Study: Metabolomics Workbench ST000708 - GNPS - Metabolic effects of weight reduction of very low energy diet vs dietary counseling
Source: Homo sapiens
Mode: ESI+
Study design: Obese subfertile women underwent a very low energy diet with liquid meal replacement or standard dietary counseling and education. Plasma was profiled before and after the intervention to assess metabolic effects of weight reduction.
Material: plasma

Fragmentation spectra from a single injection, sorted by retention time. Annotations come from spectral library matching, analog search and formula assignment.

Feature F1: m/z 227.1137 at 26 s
strong (>30%): 110.071 [C5H8N3+ histidine immonium] 156.076 [C6H10N3O2+ (C3H5NO lost)] 210.089 227.112 [C9H15N4O3+ precursor]
medium (5-30%): 83.060 [C4H7N2+ from *Cc1cnc[nH]1] 93.049 95.067 114.090 122.068 164.083
-> Carnosine, C9H14N4O3, [M+H]+, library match (level 2). SMILES NCCC(O)=NC(Cc1cnc[nH]1)C(=O)O. Belongs to Peptidomimetics.

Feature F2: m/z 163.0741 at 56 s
strong (>30%): 77.039 [C6H5+ (C4H6O2 lost)] 105.034 [C7H5O+ (C3H6O lost)] 163.075 [C10H11O2+ precursor]
medium (5-30%): 51.028
weak (<5%): 145.068
-> Composition C10H11O2+; not identified further. Confidence 1.00.
Ranked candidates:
  Allyl benzoate, C=CCOC(=O)c1ccccc1 as [M+H]+ (32%)
  Benzoylacetone, CC(=O)CC(=O)c1ccccc1 as [M+H]+ (7%)
  cyclopropyl benzoate, O=C(OC1CC1)c1ccccc1 as [M+H]+ (4%)
  3-hydroxypropyl benzoate, O=C(OCCCO)c1ccccc1 as [M+H-H2O]+ (3%)
  2-hydroxypropyl benzoate, CC(O)COC(=O)c1ccccc1 as [M+H-H2O]+ (3%)
  other (51%)

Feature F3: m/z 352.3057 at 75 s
strong (>30%): 335.278 [C18H39O5+ (NH3 lost)]
medium (5-30%): 89.060 133.087 195.123 [C8H19O5+] 352.307 [C18H42NO5+ precursor]
weak (<5%): 177.111 229.214 231.917 335.205
-> C18H42NO5+; most likely C18H38O5 as [M+NH4]+. No structure assigned. Class: Organooxygen compounds. Confidence 0.91.
Ranked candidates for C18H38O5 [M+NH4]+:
  2-[2-[2-(2-decoxyethoxy)ethoxy]ethoxy]ethanol, CCCCCCCCCCOCCOCCOCCOCCO (49%)
  2-[2-[2-[2-(8-methylnonoxy)ethoxy]ethoxy]ethoxy]ethanol, CC(C)CCCCCCCOCCOCCOCCOCCO (4%)
  other (47%)

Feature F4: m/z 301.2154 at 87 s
strong (>30%): 131.086 [C10H11+] 133.101 [C10H13+] 173.131 [C13H17+] 180.977 255.210 [C19H27+ (CH2O2 lost)] 301.214 [C20H29O2+ precursor]
medium (5-30%): 147.117 [C11H15+] 159.114 185.133 [C14H17+] 240.988
-> Composition C20H29O2+; not identified further. Class: Prenol lipids. Confidence 0.97.

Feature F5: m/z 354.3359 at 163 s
strong (>30%): 319.299 [C22H39O+ (H2O + NH3 lost)] 336.326 [C22H42NO+ (H2O lost)] 354.337 [C22H44NO2+ precursor]
medium (5-30%): 69.072 116.053 212.201 [C13H26NO+] 228.193 301.289 [C22H37+ (2 H2O + NH3 lost)] 337.222 337.312
-> Composition C22H44NO2+; not identified further. Confidence 1.00.

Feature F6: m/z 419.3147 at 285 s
strong (>30%): 149.023 [C8H5O3+] 419.315 [C26H43O4+ precursor]
medium (5-30%): 57.072 71.087 85.103 127.147 [C9H19+] 275.161 293.179
weak (<5%): 167.035 275.199
-> Tentative composition C26H43O4+. Another ion of the same compound would help confirm this. Confidence 0.67.

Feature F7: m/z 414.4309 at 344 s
strong (>30%): 396.421 [C26H54NO+ (H2O lost)] 414.431 [C26H56NO2+ precursor]
medium (5-30%): 81.069 [C6H9+] 88.116 267.125 301.142 302.144
weak (<5%): 88.123 267.137 397.339
-> Composition C26H56NO2+; not identified further. Confidence 0.98.
Ranked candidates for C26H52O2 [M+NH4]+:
  hexacosanoate, CCCCCCCCCCCCCCCCCCCCCCCCCC(=O)O (18%)
  other (82%)

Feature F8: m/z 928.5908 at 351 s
strong (>30%): 651.535
medium (5-30%): 577.503 [C33H69O7+] 911.551 911.580 [C49H86NO12P+•] 928.593 [C49H87NO13P+ precursor]
weak (<5%): 341.299 577.532 766.520
-> Composition C49H87NO13P+; not identified further. Class: Glycerophospholipids. Confidence 1.00.

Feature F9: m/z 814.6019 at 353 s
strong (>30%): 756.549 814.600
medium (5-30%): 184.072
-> Unassigned.

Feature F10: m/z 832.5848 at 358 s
strong (>30%): 745.478 [C43H70O8P+ (C5H13N lost)] 832.591 [C48H83NO8P+ precursor]
medium (5-30%): 184.072 [C9H12O4+•]
weak (<5%): 461.191 465.236 [C25H38O6P+] 548.224 603.521 653.558 789.453 801.527
-> PC 40:7, C48H82NO8P, [M+H]+; phosphatidylcholine by its class-specific fragments.

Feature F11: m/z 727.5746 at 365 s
strong (>30%): 727.570 [C39H81N2NaO6P+ precursor]
medium (5-30%): 544.505 668.496 [C36H72NNaO6P+ (C3H9N lost)]
weak (<5%): 146.981 [C2H5NaO4P+] 586.491
-> C39H81N2NaO6P+; most likely C39H81N2O6P as [M+Na]+. No structure assigned. Class: Sphingolipids. Confidence 0.92.

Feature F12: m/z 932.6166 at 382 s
strong (>30%): 655.562 [C43H75O4+] 932.621 [C49H91NO13P+ precursor]
medium (5-30%): 915.587
weak (<5%): 463.230 872.499
-> Lipid: PI 40:4 (C49H87O13P, [M+NH4]+).

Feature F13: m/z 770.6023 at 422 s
strong (>30%): 770.604 [C44H85NO7P+ precursor]
medium (5-30%): 184.073 [C5H15NO4P+] 629.545 [C41H73O4+]
weak (<5%): 341.304 342.307 627.531 [C41H71O4+] 628.540 [C37H75NO4P+] 768.135
-> [M+H]+ of PC O-36:3, C44H84NO7P (rule-based lipid annotation). Sum composition; the individual chains are not resolved.

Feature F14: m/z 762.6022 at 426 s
strong (>30%): 762.597 [C42H85NO8P+ precursor]
medium (5-30%): 184.072 [C5H15NO4P+]
weak (<5%): 86.097 124.999 [C2H6O4P+] 492.343 510.354 [C25H53NO7P+] 760.165
-> [M+H]+ of PC 34:0, C42H84NO8P (rule-based lipid annotation).

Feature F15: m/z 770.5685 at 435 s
strong (>30%): 184.073 [C5H15NO4P+] 629.549 [C41H73O4+]
weak (<5%): 341.309 768.162
-> Composition C43H81NO8P+; not identified further. Class: Glycerophospholipids. Confidence 1.00.

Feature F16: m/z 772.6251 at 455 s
strong (>30%): 772.616 [C44H87NO7P+ precursor]
medium (5-30%): 184.072 [C5H15NO4P+] 631.565 [C41H75O4+]
-> C44H87NO7P+; most likely C44H86NO7P as [M+H]+. No structure assigned. Class: Glycerophospholipids. Confidence 0.96.

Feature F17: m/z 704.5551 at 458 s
strong (>30%): 313.274 [C19H37O3+] 704.559 [C39H79NO7P+ precursor]
medium (5-30%): 392.295 563.541 [C37H71O3+]
weak (<5%): 239.229 257.270 294.323 466.324
-> Composition C39H79NO7P+; not identified further. Class: Glycerophospholipids. Confidence 1.00.

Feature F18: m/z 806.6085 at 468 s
strong (>30%): 806.601 [C47H85NO7P+ precursor]
medium (5-30%): 361.273 [C23H37O3+] 387.287 [C25H39O3+] 446.339 [C24H49NO4P+] 665.579
weak (<5%): 392.290 [C20H43NO4P+] 415.318 [C27H43O3+] 420.326 [C29H42NO+] 484.292 788.594 [C47H83NO6P+ (H2O lost)]
-> Composition C47H85NO7P+; not identified further. Class: Glycerophospholipids. Confidence 0.98.

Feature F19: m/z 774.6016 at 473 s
strong (>30%): 633.577 [C41H77O4+] 774.602 [C43H85NO8P+ precursor]
weak (<5%): 184.071 731.500
-> Composition C43H85NO8P+; not identified further. Class: Glycerophospholipids. Confidence 0.92.

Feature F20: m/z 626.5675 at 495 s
strong (>30%): 327.290 [C23H37N+•] 339.288 [C21H39O3+] 591.533 [C38H71O4+ (H2O + NH3 lost)] 626.564 [C38H76NO5+ precursor]
medium (5-30%): 313.272 [C19H37O3+] 341.305 [C21H41O3+] 353.311
weak (<5%): 325.277 609.541 [C38H73O5+ (NH3 lost)] 609.573
-> Composition C38H76NO5+; not identified further. Class: Glycerolipids. Confidence 1.00.

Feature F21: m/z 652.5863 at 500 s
strong (>30%): 339.290 [C21H39O3+] 353.304 [C22H41O3+] 617.545 [C40H73O4+ (H2O + NH3 lost)] 652.586 [C40H78NO5+ precursor]
medium (5-30%): 355.319 [C22H43O3+] 635.562 [C40H75O5+ (NH3 lost)]
weak (<5%): 337.269 341.290 634.667 635.538
-> Fragments are those of a diacylglycerol. Mass fits DG 18:1_19:1, C40H74O5, as [M+NH4]+.

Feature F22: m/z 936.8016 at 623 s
strong (>30%): 854.721 [C54H96NO6+ (C6H10 lost)] 936.792 [C60H106NO6+ precursor]
medium (5-30%): 589.517 [C38H69O4+] 919.775 [C60H103O6+ (NH3 lost)]
weak (<5%): 591.538 615.534 [C40H71O4+] 627.524 637.523 651.527 853.714
-> Composition C60H106NO6+; not identified further. Confidence 0.95.

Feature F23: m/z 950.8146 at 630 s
strong (>30%): 950.811 [C61H108NO6+ precursor]
medium (5-30%): 603.531 [C39H71O4+] 629.546 [C41H73O4+] 649.516 [C43H69O4+] 651.531 [C43H71O4+] 933.780
weak (<5%): 577.515 [C37H69O4+] 627.531 [C41H71O4+] 653.542 677.540
-> Composition C61H108NO6+; not identified further. Class: Glycerolipids. Confidence 0.92.

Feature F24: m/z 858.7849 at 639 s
strong (>30%): 858.773
medium (5-30%): 509.490 [C33H65O3+] 559.508 [C37H67O3+] 561.522 [C37H69O3+] 563.539 [C37H71O3+] 585.520 [C39H69O3+] 599.498 600.505 601.511 841.765 [C55H101O5+ (NH3 lost)]
-> Tentative composition C55H104NO5+.

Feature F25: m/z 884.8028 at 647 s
strong (>30%): 599.501 [C39H67O4+] 601.517 [C39H69O4+] 627.534 [C41H71O4+]
medium (5-30%): 537.523 [C35H69O3+] 563.535 [C37H71O3+] 611.536 [C41H71O3+] 867.778 [C57H103O5+ (NH3 lost)]
weak (<5%): 266.282 585.519 625.518
-> C57H106NO5+; most likely C57H102O5 as [M+NH4]+. No structure assigned. Class: Glycerolipids. Confidence 0.95.

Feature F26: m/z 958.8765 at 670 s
strong (>30%): 958.875 [C61H116NO6+ precursor]
medium (5-30%): 601.518 [C39H69O4+] 659.596 [C43H79O4+] 661.609 [C43H81O4+] 685.607 [C45H81O4+]
weak (<5%): 573.485 [C37H65O4+] 657.577 [C43H77O4+] 663.628 [C43H83O4+] 873.771 [C55H103NO6+•] 941.851 [C61H113O6+ (NH3 lost)]
-> Composition C61H116NO6+; not identified further. Class: Glycerolipids. Confidence 1.00.

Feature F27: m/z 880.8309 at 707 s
strong (>30%): 579.533 [C37H71O4+] 607.563 [C39H75O4+] 880.831 [C55H110NO6+ precursor]
weak (<5%): 551.501 593.551
-> C55H110NO6+; most likely C55H106O6 as [M+NH4]+. No structure assigned. Class: Glycerolipids. Confidence 1.00.

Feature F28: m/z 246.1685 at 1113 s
strong (>30%): 211.133 [C12H19O3+ (H2O + NH3 lost)] 229.143 [C12H21O4+ (NH3 lost)] 246.170 [C12H24NO4+ precursor]
medium (5-30%): 55.057 84.997 101.060 [C5H9O2+] 111.044 [C6H7O2+] 129.055 [C6H9O3+] 141.090 [C8H13O2+] 145.052
-> C12H24NO4+; most likely C12H20O4 as [M+NH4]+. No structure assigned. Confidence 0.93.
Ranked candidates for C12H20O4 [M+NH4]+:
  1,8-dioxacyclotetradecane-2,7-dione, O=C1CCCCC(=O)OCCCCCCO1 (25%)
  C=CCCCCOC(=O)CCCCC(=O)O (in silico) (5%)
  2-methyl-1,7-dioxacyclotridecane-8,13-dione, CC1CCCCOC(=O)CCCCC(=O)O1 (4%)
  3-methyl-1,7-dioxacyclotridecane-8,13-dione, CC1CCCOC(=O)CCCCC(=O)OC1 (4%)
  other (62%)
